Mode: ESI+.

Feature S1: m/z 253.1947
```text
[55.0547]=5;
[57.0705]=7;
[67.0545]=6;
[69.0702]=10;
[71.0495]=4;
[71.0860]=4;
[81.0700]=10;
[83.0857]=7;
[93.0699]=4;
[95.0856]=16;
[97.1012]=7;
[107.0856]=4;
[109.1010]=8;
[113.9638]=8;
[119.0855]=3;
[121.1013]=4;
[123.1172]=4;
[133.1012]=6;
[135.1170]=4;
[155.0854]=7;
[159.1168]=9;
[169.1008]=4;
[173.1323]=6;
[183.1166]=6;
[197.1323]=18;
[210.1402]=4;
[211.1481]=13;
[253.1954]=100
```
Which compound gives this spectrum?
Composition C19H25+; not identified further. Eluted at 5.2 min.
Peak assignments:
253.1954 = C19H25+ precursor
211.1481 = C16H19+
210.1402 = C16H18+•
197.1323 = C15H17+
183.1166 = C14H15+
173.1323 = C13H17+
169.1008 = C13H13+
159.1168 = C12H15+
155.0854 = C12H11+
135.1170 = C10H15+
133.1012 = C10H13+
123.1172 = C9H15+
121.1013 = C9H13+
119.0855 = C9H11+
109.1010 = C8H13+
107.0856 = C8H11+
97.1012 = C7H13+
95.0856 = C7H11+
93.0699 = C7H9+
83.0857 = C6H11+
81.0700 = C6H9+
71.0860 = C5H11+
69.0702 = C5H9+
67.0545 = C5H7+
57.0705 = C4H9+
55.0547 = C4H7+

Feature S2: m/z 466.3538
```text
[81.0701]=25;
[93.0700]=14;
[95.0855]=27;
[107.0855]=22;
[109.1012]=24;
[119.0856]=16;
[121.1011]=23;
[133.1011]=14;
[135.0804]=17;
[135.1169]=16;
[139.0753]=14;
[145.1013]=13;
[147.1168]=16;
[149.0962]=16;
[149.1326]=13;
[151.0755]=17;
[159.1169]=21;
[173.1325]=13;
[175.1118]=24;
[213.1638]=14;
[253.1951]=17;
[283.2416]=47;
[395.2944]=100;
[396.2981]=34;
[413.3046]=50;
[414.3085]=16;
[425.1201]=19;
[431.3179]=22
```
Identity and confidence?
C27H48NO5+; most likely C27H44O5 as [M+NH4]+. No structure assigned. Likely class: Steroids and steroid derivatives. Eluted at 4.9 min.
Peak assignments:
431.3179 = C27H43O4+
413.3046 = C27H41O3+
395.2944 = C27H39O2+
253.1951 = C19H25+
213.1638 = C16H21+
175.1118 = C12H15O+
173.1325 = C13H17+
159.1169 = C12H15+
151.0755 = C9H11O2+
149.1326 = C11H17+
149.0962 = C10H13O+
147.1168 = C11H15+
145.1013 = C11H13+
139.0753 = C8H11O2+
135.1169 = C10H15+
135.0804 = C9H11O+
133.1011 = C10H13+
121.1011 = C9H13+
119.0856 = C9H11+
109.1012 = C8H13+
107.0855 = C8H11+
95.0855 = C7H11+
93.0700 = C7H9+
81.0701 = C6H9+
Candidates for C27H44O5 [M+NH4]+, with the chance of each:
0.31 CC(=CCCC(C)C1CCC2C3C(O)CC4CC(O)CCC4(C)C3CC(O)C12C)C(=O)O
0.07 C=CCC1C(O)C2C(CC(O)C3(C)C(C(C)CCC(=O)O)CCC23)C2(C)CCC(O)CC12
0.62 other

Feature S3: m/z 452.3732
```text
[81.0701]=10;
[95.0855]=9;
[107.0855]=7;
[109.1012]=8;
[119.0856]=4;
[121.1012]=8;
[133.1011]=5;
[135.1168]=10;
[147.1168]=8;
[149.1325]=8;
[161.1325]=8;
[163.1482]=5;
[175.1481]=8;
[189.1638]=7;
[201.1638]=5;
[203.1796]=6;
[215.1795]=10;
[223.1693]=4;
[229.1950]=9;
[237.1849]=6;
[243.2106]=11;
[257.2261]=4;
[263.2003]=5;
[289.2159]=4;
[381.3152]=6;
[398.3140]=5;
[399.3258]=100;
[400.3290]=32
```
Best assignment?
C27H50NO4+; most likely C27H46O4 as [M+NH4]+. No structure assigned. Likely class: Steroids and steroid derivatives. Eluted at 5.4 min.
Peak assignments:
399.3258 = C27H43O2+
381.3152 = C27H41O+
263.2003 = C17H27O2+
243.2106 = C18H27+
237.1849 = C15H25O2+
229.1950 = C17H25+
215.1795 = C16H23+
203.1796 = C15H23+
201.1638 = C15H21+
189.1638 = C14H21+
175.1481 = C13H19+
163.1482 = C12H19+
161.1325 = C12H17+
149.1325 = C11H17+
147.1168 = C11H15+
135.1168 = C10H15+
133.1011 = C10H13+
121.1012 = C9H13+
119.0856 = C9H11+
109.1012 = C8H13+
107.0855 = C8H11+
95.0855 = C7H11+
81.0701 = C6H9+
Candidates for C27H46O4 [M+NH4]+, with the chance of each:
0.29 3beta,7beta-Dihydroxy-5beta-cholestan-26-oic acid, CC(CCCC(C)C1CCC2C3C(O)CC4CC(O)CCC4(C)C3CCC12C)C(=O)O
0.10 3beta,12alpha-Dihydroxy-5beta-cholestan-26-oic acid, CC(CCCC(C)C1CCC2C3CCC4CC(O)CCC4(C)C3CC(O)C12C)C(=O)O
0.61 other

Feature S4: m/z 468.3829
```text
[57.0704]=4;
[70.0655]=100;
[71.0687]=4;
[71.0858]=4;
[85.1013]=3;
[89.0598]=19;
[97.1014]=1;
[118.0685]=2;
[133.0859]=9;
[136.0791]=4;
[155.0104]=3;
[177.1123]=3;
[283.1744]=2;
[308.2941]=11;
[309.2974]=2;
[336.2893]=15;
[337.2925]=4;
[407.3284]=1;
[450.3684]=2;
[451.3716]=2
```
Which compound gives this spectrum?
Composition C31H50NO2+; not identified further. This ion alone may not settle the call. Eluted at 5.5 min.
Peak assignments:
336.2893 = C21H38NO2+
308.2941 = C20H38NO+
70.0655 = C4H8N+
57.0704 = C4H9+

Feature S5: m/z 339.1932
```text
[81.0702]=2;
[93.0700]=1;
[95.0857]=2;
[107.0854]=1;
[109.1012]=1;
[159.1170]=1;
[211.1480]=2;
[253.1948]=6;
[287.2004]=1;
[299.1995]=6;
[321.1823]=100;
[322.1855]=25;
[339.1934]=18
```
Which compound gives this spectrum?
Level 3: related to the [M+Na]+ ion of 9-hydroxy-7-(2-hydroxypropan-2-yl)-1,4a-dimethyl-2,3,4,9,10,10a-hexahydrophenanthrene-1-carboxylic acid, CC(C)(O)c1ccc2c(c1)C(O)CC1C(C)(C(=O)O)CCCC21C, with -O (-15.9949 Da). So [M+Na]+ of C20H28O3. The scaffold is a hypothesis. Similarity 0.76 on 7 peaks. Eluted at 5.0 min.
Peak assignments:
339.1934 = C20H28NaO3+ precursor
321.1823 = C20H26NaO2+
287.2004 = C19H27O2+
159.1170 = C12H15+
109.1012 = C8H13+
107.0854 = C8H11+
95.0857 = C7H11+
93.0700 = C7H9+
81.0702 = C6H9+

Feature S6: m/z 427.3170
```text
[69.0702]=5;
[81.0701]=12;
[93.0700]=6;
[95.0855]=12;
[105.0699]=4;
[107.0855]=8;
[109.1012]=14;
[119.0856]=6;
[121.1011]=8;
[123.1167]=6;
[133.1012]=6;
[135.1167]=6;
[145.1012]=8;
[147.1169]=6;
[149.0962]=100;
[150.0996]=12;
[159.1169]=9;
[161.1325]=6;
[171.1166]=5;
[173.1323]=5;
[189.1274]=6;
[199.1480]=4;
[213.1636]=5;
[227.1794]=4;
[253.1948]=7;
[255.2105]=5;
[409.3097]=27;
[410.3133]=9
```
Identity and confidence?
Composition C28H43O3+; not identified further. Eluted at 5.1 min.
Peak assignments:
409.3097 = C28H41O2+
255.2105 = C19H27+
253.1948 = C19H25+
227.1794 = C17H23+
213.1636 = C16H21+
199.1480 = C15H19+
189.1274 = C13H17O+
173.1323 = C13H17+
171.1166 = C13H15+
161.1325 = C12H17+
159.1169 = C12H15+
149.0962 = C10H13O+
147.1169 = C11H15+
145.1012 = C11H13+
135.1167 = C10H15+
133.1012 = C10H13+
123.1167 = C9H15+
121.1011 = C9H13+
119.0856 = C9H11+
109.1012 = C8H13+
107.0855 = C8H11+
105.0699 = C8H9+
95.0855 = C7H11+
93.0700 = C7H9+
81.0701 = C6H9+
69.0702 = C5H9+

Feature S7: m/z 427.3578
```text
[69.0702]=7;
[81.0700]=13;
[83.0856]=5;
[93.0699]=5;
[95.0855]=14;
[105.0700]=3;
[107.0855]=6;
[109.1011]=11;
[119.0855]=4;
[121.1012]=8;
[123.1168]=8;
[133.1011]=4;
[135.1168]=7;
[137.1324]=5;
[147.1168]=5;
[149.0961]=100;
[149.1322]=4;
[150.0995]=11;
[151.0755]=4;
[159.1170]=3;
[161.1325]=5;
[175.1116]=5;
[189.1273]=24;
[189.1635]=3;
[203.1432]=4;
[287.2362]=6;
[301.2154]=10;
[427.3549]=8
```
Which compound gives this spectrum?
Composition C29H47O2+; not identified further. Eluted at 5.2 min.
Peak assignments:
427.3549 = C29H47O2+ precursor
301.2154 = C20H29O2+
287.2362 = C20H31O+
203.1432 = C14H19O+
189.1273 = C13H17O+
175.1116 = C12H15O+
161.1325 = C12H17+
151.0755 = C9H11O2+
149.1322 = C11H17+
149.0961 = C10H13O+
147.1168 = C11H15+
137.1324 = C10H17+
135.1168 = C10H15+
133.1011 = C10H13+
123.1168 = C9H15+
121.1012 = C9H13+
109.1011 = C8H13+
107.0855 = C8H11+
95.0855 = C7H11+
93.0699 = C7H9+
83.0856 = C6H11+
81.0700 = C6H9+
69.0702 = C5H9+
Candidates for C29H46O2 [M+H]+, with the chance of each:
0.26 Cholesta-3,5-dien-3-ol acetate, CC(=O)OC1=CC2=CCC3C(CCC4(C)C(C(C)CCCC(C)C)CCC34)C2(C)CC1
0.74 other

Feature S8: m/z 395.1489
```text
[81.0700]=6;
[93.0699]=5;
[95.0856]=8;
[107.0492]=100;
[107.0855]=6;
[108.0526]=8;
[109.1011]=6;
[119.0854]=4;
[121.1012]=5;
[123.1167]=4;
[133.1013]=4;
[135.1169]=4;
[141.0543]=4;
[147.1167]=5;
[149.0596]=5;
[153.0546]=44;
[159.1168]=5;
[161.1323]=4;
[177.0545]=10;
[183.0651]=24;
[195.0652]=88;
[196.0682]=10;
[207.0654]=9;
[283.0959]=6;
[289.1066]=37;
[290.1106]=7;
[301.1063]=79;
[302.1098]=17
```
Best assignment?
C23H23O6+; most likely C23H22O6 as [M+H]+. No structure assigned. Likely class: Diarylheptanoids. Eluted at 4.9 min.
Peak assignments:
301.1063 = C17H17O5+
289.1066 = C16H17O5+
283.0959 = C17H15O4+
207.0654 = C11H11O4+
195.0652 = C10H11O4+
183.0651 = C9H11O4+
177.0545 = C10H9O3+
159.1168 = C12H15+
153.0546 = C8H9O3+
149.0596 = C9H9O2+
147.1167 = C11H15+
141.0543 = C7H9O3+
135.1169 = C10H15+
133.1013 = C10H13+
121.1012 = C9H13+
109.1011 = C8H13+
107.0855 = C8H11+
107.0492 = C7H7O+
95.0856 = C7H11+
93.0699 = C7H9+
81.0700 = C6H9+
Candidates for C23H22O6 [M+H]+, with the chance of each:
0.47 COc1cc(O)c(Cc2ccccc2O)c(O)c1C(=O)CCc1ccc(O)cc1
0.53 other

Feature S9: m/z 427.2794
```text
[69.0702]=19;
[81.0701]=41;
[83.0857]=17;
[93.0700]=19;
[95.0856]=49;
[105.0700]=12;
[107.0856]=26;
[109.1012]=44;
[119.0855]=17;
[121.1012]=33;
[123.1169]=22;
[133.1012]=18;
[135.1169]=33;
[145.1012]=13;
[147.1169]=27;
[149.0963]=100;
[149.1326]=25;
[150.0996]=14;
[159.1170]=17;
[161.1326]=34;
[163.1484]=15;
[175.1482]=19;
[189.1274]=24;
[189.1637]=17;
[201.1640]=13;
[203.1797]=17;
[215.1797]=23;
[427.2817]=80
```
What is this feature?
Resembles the [M+Na]+ spectrum of 3Beta-Hydroxy-23,24-Bisnorchol-5-Enic Acid (CC(C(=O)O)C1CCC2C3CC=C4CC(O)CCC4(C)C3CCC12C, m/z 369.2400); the precursor differs by +C3H6O. Formula C25H40O4, [M+Na]+. The link is tentative. Eluted at 5.3 min.
Peak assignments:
427.2817 = C25H40NaO4+ precursor
215.1797 = C16H23+
201.1640 = C15H21+
189.1274 = C13H17O+
175.1482 = C13H19+
163.1484 = C12H19+
161.1326 = C12H17+
159.1170 = C12H15+
149.1326 = C11H17+
149.0963 = C10H13O+
147.1169 = C11H15+
145.1012 = C11H13+
135.1169 = C10H15+
133.1012 = C10H13+
123.1169 = C9H15+
121.1012 = C9H13+
119.0855 = C9H11+
109.1012 = C8H13+
107.0856 = C8H11+
105.0700 = C8H9+
95.0856 = C7H11+
93.0700 = C7H9+
83.0857 = C6H11+
81.0701 = C6H9+
69.0702 = C5H9+

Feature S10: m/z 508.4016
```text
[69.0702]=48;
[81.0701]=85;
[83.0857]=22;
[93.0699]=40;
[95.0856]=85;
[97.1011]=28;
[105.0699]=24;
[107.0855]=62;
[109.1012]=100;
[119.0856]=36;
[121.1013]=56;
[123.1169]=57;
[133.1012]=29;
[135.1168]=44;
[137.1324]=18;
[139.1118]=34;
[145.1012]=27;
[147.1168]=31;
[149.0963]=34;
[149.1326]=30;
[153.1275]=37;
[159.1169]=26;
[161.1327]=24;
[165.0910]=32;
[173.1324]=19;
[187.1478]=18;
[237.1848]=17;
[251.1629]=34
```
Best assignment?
C30H54NO5+; most likely C30H50O5 as [M+NH4]+. No structure assigned. Eluted at 5.3 min.
Peak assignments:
251.1629 = C15H23O3+
237.1848 = C15H25O2+
187.1478 = C14H19+
173.1324 = C13H17+
165.0910 = C10H13O2+
161.1327 = C12H17+
159.1169 = C12H15+
153.1275 = C10H17O+
149.1326 = C11H17+
149.0963 = C10H13O+
147.1168 = C11H15+
145.1012 = C11H13+
139.1118 = C9H15O+
137.1324 = C10H17+
135.1168 = C10H15+
133.1012 = C10H13+
123.1169 = C9H15+
121.1013 = C9H13+
119.0856 = C9H11+
109.1012 = C8H13+
107.0855 = C8H11+
105.0699 = C8H9+
97.1011 = C7H13+
95.0856 = C7H11+
93.0699 = C7H9+
83.0857 = C6H11+
81.0701 = C6H9+
69.0702 = C5H9+
Candidates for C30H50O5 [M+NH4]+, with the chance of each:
0.11 C=C(C)C1CCC2(C)C(CCC3C(C4(C)CCC(O)(C(C)(C)O)O4)CCC32C)C1(C)CCC(=O)O
0.08 C=C(C)C(CCC(C)(O)C1CCC2(C)C1CCC1C(C)(CCC(=O)O)C(C(=C)C)CCC12C)OO
0.81 other

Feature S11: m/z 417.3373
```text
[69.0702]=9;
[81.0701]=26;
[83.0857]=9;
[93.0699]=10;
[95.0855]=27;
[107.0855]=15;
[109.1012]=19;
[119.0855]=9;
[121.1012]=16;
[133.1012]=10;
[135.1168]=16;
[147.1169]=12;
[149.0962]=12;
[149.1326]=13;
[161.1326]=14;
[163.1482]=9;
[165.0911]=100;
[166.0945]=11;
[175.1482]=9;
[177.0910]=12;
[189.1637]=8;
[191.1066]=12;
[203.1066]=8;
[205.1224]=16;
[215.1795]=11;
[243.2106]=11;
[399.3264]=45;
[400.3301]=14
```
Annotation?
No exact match. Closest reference: 24(S)-hydroxycholesterol, CC(C)C(O)CCC(C)C1CCC2C3CC=C4CC(O)CCC4(C)C3CCC12C ([M+H-H2O]+ 385.3465), shifted by +31.9898 (+O2). Ion formula C27H45O3+. The scaffold is a hypothesis. Eluted at 5.4 min.
Peak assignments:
399.3264 = C27H43O2+
215.1795 = C16H23+
205.1224 = C13H17O2+
191.1066 = C12H15O2+
189.1637 = C14H21+
177.0910 = C11H13O2+
175.1482 = C13H19+
165.0911 = C10H13O2+
163.1482 = C12H19+
161.1326 = C12H17+
149.1326 = C11H17+
147.1169 = C11H15+
135.1168 = C10H15+
133.1012 = C10H13+
121.1012 = C9H13+
119.0855 = C9H11+
109.1012 = C8H13+
107.0855 = C8H11+
95.0855 = C7H11+
93.0699 = C7H9+
83.0857 = C6H11+
81.0701 = C6H9+
69.0702 = C5H9+

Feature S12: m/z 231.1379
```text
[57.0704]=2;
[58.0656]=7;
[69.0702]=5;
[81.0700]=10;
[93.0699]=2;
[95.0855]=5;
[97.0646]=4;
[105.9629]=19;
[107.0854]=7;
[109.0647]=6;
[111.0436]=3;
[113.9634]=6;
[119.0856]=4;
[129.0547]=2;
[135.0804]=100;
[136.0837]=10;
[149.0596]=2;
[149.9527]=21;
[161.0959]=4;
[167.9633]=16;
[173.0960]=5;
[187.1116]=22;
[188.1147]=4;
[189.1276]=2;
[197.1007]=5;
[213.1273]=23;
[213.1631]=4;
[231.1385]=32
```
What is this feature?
Composition C15H19O2+; not identified further. Eluted at 4.9 min.
Peak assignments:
231.1385 = C15H19O2+ precursor
213.1273 = C15H17O+
187.1116 = C13H15O+
173.0960 = C12H13O+
161.0959 = C11H13O+
135.0804 = C9H11O+
119.0856 = C9H11+
109.0647 = C7H9O+
107.0854 = C8H11+
97.0646 = C6H9O+
95.0855 = C7H11+
81.0700 = C6H9+
69.0702 = C5H9+
Candidates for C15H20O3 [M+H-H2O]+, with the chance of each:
0.15 Cc1ccc2c(c1C)OC(C)(CCC(=O)O)CC2
0.85 other

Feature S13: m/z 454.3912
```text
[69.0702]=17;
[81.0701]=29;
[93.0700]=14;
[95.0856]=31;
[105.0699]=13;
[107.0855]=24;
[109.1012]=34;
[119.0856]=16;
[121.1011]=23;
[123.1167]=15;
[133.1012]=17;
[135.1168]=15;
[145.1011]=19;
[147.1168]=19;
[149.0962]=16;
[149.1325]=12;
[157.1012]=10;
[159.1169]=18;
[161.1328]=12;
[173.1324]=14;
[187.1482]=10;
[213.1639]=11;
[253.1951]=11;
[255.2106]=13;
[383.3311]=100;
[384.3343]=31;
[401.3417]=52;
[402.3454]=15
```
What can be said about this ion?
5beta-cholestane-3alpha,7alpha,12alpha,26-tetrol, CC(CO)CCCC(C)C1CCC2C3C(O)CC4CC(O)CCC4(C)C3CC(O)C12C or a close isomer (C27H48O4, [M+NH4]+). Likely class: Steroids and steroid derivatives. Eluted at 5.1 min.
Peak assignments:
401.3417 = C27H45O2+
383.3311 = C27H43O+
213.1639 = C16H21+
187.1482 = C14H19+
173.1324 = C13H17+
161.1328 = C12H17+
159.1169 = C12H15+
157.1012 = C12H13+
149.1325 = C11H17+
149.0962 = C10H13O+
147.1168 = C11H15+
145.1011 = C11H13+
135.1168 = C10H15+
133.1012 = C10H13+
123.1167 = C9H15+
121.1011 = C9H13+
119.0856 = C9H11+
109.1012 = C8H13+
107.0855 = C8H11+
105.0699 = C8H9+
95.0856 = C7H11+
93.0700 = C7H9+
81.0701 = C6H9+
69.0702 = C5H9+
Candidates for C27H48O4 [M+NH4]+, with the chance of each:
0.41 5beta-cholestane-3alpha,7alpha,12alpha,26-tetrol, CC(CO)CCCC(C)C1CCC2C3C(O)CC4CC(O)CCC4(C)C3CC(O)C12C
0.05 5beta-Cholestane-3alpha,7alpha,12alpha,23-tetrol, CC(C)CC(O)CC(C)C1CCC2C3C(O)CC4CC(O)CCC4(C)C3CC(O)C12C
0.04 Cholestane-3,7,12,25-tetrol, CC(CCCC(C)(C)O)C1CCC2C3C(O)CC4CC(O)CCC4(C)C3CC(O)C12C
0.04 5alpha-Cholestane-3alpha,7alpha,16alpha,26-tetrol, CC(CO)CCCC(C)C1C(O)CC2C3C(O)CC4CC(O)CCC4(C)C3CCC21C
0.03 5beta-cholestane-3alpha,7alpha,12alpha,24-tetrol, CC(C)C(O)CCC(C)C1CCC2C3C(O)CC4CC(O)CCC4(C)C3CC(O)C12C
0.43 other

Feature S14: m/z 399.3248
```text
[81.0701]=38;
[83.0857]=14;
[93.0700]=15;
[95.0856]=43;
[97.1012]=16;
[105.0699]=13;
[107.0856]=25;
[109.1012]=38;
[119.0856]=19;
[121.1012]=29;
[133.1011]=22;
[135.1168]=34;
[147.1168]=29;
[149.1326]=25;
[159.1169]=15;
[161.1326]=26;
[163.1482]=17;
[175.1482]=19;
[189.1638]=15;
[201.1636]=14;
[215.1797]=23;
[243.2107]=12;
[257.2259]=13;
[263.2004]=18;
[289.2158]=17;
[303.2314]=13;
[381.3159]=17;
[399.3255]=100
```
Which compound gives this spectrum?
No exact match. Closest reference: ChenoDeoxyCholic acid, CC(CCC(=O)O)C1CCC2C3C(O)CC4CC(O)CCC4(C)C3CCC12C ([M+H-2H2O]+ 357.2788), shifted by +42.0470 (+C3H6). That gives C27H43O2+. Eluted at 5.2 min.
Peak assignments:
399.3255 = C27H43O2+ precursor
381.3159 = C27H41O+
303.2314 = C20H31O2+
289.2158 = C19H29O2+
263.2004 = C17H27O2+
257.2259 = C19H29+
243.2107 = C18H27+
215.1797 = C16H23+
201.1636 = C15H21+
189.1638 = C14H21+
175.1482 = C13H19+
163.1482 = C12H19+
161.1326 = C12H17+
159.1169 = C12H15+
149.1326 = C11H17+
147.1168 = C11H15+
135.1168 = C10H15+
133.1011 = C10H13+
121.1012 = C9H13+
119.0856 = C9H11+
109.1012 = C8H13+
107.0856 = C8H11+
105.0699 = C8H9+
97.1012 = C7H13+
95.0856 = C7H11+
93.0700 = C7H9+
83.0857 = C6H11+
81.0701 = C6H9+

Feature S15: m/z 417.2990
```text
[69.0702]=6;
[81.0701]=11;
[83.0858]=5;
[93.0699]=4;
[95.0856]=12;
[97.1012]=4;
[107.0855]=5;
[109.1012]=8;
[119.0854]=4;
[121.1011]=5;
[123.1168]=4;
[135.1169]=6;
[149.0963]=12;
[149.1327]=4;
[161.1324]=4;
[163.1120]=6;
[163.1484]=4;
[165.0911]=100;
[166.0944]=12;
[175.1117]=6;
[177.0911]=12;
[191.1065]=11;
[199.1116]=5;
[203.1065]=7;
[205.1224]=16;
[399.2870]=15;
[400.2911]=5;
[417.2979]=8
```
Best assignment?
Composition C26H41O4+; not identified further. Likely class: Prenol lipids. Eluted at 5.4 min.
Peak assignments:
417.2979 = C26H41O4+ precursor
399.2870 = C26H39O3+
205.1224 = C13H17O2+
203.1065 = C13H15O2+
199.1116 = C14H15O+
191.1065 = C12H15O2+
177.0911 = C11H13O2+
175.1117 = C12H15O+
165.0911 = C10H13O2+
163.1484 = C12H19+
163.1120 = C11H15O+
149.1327 = C11H17+
149.0963 = C10H13O+
135.1169 = C10H15+
123.1168 = C9H15+
121.1011 = C9H13+
109.1012 = C8H13+
107.0855 = C8H11+
97.1012 = C7H13+
95.0856 = C7H11+
93.0699 = C7H9+
83.0858 = C6H11+
81.0701 = C6H9+
69.0702 = C5H9+

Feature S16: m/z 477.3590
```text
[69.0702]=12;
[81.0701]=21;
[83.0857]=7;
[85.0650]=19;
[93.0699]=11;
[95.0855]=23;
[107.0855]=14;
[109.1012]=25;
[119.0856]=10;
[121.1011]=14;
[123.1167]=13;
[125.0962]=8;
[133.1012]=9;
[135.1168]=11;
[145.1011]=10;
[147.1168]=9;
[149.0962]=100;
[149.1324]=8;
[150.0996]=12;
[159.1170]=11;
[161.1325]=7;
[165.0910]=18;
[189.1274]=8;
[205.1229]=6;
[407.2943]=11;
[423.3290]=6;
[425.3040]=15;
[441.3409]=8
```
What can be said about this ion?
Best ion formula, uncertain: C29H49O5+. This ion alone may not settle the call. Eluted at 4.9 min.
Peak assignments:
425.3040 = C28H41O3+
407.2943 = C28H39O2+
205.1229 = C13H17O2+
189.1274 = C13H17O+
165.0910 = C10H13O2+
161.1325 = C12H17+
159.1170 = C12H15+
149.1324 = C11H17+
149.0962 = C10H13O+
147.1168 = C11H15+
145.1011 = C11H13+
135.1168 = C10H15+
133.1012 = C10H13+
125.0962 = C8H13O+
123.1167 = C9H15+
121.1011 = C9H13+
119.0856 = C9H11+
109.1012 = C8H13+
107.0855 = C8H11+
95.0855 = C7H11+
93.0699 = C7H9+
85.0650 = C5H9O+
83.0857 = C6H11+
81.0701 = C6H9+
69.0702 = C5H9+

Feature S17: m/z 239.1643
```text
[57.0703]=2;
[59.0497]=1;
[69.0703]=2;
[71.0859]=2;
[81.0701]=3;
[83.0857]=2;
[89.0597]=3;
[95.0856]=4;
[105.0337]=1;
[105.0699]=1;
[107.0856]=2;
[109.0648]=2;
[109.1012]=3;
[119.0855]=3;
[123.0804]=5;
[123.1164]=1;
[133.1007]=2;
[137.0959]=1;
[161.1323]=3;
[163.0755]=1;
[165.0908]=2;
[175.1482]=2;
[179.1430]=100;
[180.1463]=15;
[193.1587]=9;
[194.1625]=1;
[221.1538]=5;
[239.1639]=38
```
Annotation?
Composition C14H23O3+; not identified further. Eluted at 5.2 min.
Peak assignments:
239.1639 = C14H23O3+ precursor
221.1538 = C14H21O2+
193.1587 = C13H21O+
179.1430 = C12H19O+
123.0804 = C8H11O+

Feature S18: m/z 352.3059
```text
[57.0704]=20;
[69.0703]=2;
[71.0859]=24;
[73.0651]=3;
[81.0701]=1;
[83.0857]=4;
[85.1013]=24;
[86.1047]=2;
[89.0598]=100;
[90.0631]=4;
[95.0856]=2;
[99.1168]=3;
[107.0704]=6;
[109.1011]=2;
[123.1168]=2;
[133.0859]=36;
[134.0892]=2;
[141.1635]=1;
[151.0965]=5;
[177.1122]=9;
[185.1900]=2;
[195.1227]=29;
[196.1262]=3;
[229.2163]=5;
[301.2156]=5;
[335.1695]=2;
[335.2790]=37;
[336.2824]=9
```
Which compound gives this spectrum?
C18H42NO5+; most likely C18H38O5 as [M+NH4]+. No structure assigned. Eluted at 5.2 min.
Peak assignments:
335.2790 = C18H39O5+
195.1227 = C8H19O5+
151.0965 = C6H15O4+
107.0704 = C4H11O3+
85.1013 = C6H13+
71.0859 = C5H11+
57.0704 = C4H9+
Candidates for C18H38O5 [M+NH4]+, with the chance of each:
0.37 2-[2-[2-(2-decoxyethoxy)ethoxy]ethoxy]ethanol, CCCCCCCCCCOCCOCCOCCOCCO
0.05 2-[2-[2-[2-(8-methylnonoxy)ethoxy]ethoxy]ethoxy]ethanol, CC(C)CCCCCCCOCCOCCOCCOCCO
0.58 other

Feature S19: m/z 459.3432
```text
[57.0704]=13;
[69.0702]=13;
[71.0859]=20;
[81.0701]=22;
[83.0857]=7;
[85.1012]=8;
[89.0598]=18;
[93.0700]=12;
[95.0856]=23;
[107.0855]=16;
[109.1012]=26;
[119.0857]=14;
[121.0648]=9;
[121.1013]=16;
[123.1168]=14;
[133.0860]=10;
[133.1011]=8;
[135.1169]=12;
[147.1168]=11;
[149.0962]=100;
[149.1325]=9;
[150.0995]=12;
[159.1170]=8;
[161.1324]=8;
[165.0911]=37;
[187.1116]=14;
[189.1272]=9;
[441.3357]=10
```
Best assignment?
Best formula C24H46N2O6 as [M+H]+; not identified further. Eluted at 5.3 min.
Peak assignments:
189.1272 = C13H17O+
187.1116 = C13H15O+
165.0911 = C10H13O2+
161.1324 = C12H17+
159.1170 = C12H15+
149.1325 = C11H17+
149.0962 = C10H13O+
147.1168 = C11H15+
135.1169 = C10H15+
133.1011 = C10H13+
123.1168 = C9H15+
121.1013 = C9H13+
121.0648 = C8H9O+
119.0857 = C9H11+
109.1012 = C8H13+
107.0855 = C8H11+
95.0856 = C7H11+
93.0700 = C7H9+
85.1012 = C6H13+
83.0857 = C6H11+
81.0701 = C6H9+
71.0859 = C5H11+
69.0702 = C5H9+
57.0704 = C4H9+

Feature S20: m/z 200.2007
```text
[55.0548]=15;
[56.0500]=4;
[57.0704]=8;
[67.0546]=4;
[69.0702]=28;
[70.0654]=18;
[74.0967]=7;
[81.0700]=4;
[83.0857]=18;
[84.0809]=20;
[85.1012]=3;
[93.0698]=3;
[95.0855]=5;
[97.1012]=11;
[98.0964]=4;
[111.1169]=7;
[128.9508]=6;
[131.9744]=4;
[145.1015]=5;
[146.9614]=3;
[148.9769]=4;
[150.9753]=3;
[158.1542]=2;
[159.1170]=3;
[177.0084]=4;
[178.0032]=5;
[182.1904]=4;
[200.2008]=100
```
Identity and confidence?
C12H26NO+; most likely C12H25NO as [M+H]+. No structure assigned. Eluted at 5.5 min.
Peak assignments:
200.2008 = C12H26NO+ precursor
182.1904 = C12H24N+
158.1542 = C9H20NO+
111.1169 = C8H15+
98.0964 = C6H12N+
97.1012 = C7H13+
95.0855 = C7H11+
93.0698 = C7H9+
85.1012 = C6H13+
84.0809 = C5H10N+
83.0857 = C6H11+
81.0700 = C6H9+
74.0967 = C4H12N+
70.0654 = C4H8N+
69.0702 = C5H9+
67.0546 = C5H7+
57.0704 = C4H9+
56.0500 = C3H6N+
55.0548 = C4H7+

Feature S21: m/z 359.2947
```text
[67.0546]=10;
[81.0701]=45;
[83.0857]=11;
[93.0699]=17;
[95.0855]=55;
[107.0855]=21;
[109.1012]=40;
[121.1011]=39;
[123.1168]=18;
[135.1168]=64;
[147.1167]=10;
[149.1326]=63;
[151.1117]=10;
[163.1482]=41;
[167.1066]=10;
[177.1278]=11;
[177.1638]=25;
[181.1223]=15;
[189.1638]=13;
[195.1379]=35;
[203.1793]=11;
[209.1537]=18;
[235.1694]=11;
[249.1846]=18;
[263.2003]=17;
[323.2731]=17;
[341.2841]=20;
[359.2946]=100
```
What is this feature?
[M+H-H2O]+ of Lithocholic acid (C24H40O3); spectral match. CC(CCC(=O)O)C1CCC2C3CCC4CC(O)CCC4(C)C3CCC12C. Eluted at 5.4 min.
Peak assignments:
359.2946 = C24H39O2+ precursor
341.2841 = C24H37O+
323.2731 = C24H35+
263.2003 = C17H27O2+
249.1846 = C16H25O2+
235.1694 = C15H23O2+
209.1537 = C13H21O2+
203.1793 = C15H23+
195.1379 = C12H19O2+
189.1638 = C14H21+
181.1223 = C11H17O2+
177.1638 = C13H21+
177.1278 = C12H17O+
167.1066 = C10H15O2+
163.1482 = C12H19+
149.1326 = C11H17+
147.1167 = C11H15+
135.1168 = C10H15+
123.1168 = C9H15+
121.1011 = C9H13+
109.1012 = C8H13+
107.0855 = C8H11+
95.0855 = C7H11+
93.0699 = C7H9+
83.0857 = C6H11+
81.0701 = C6H9+
67.0546 = C5H7+

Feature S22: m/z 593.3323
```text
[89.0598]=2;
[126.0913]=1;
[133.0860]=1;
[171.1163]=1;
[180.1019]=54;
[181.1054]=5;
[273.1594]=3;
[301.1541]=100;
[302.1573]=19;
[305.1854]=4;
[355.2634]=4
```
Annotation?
C33H45N4O6+; most likely C33H44N4O6 as [M+H]+. No structure assigned. Likely class: Tetrapyrroles and derivatives. Eluted at 5.3 min.
Peak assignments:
355.2634 = C24H35O2+
301.1541 = C17H21N2O3+
180.1019 = C10H14NO2+
Candidates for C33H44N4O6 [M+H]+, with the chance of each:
0.45 Urobilinogen, CCC1=C(C)C(Cc2[nH]c(Cc3[nH]c(CC4NC(=O)C(C)=C4CC)c(C)c3CCC(=O)O)c(CCC(=O)O)c2C)NC1=O
0.55 other

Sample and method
Source: Rattus norvegicus
Instrument: Q Exactive
Sample metadata: material: feces
Title: ONR RatStudy
Repository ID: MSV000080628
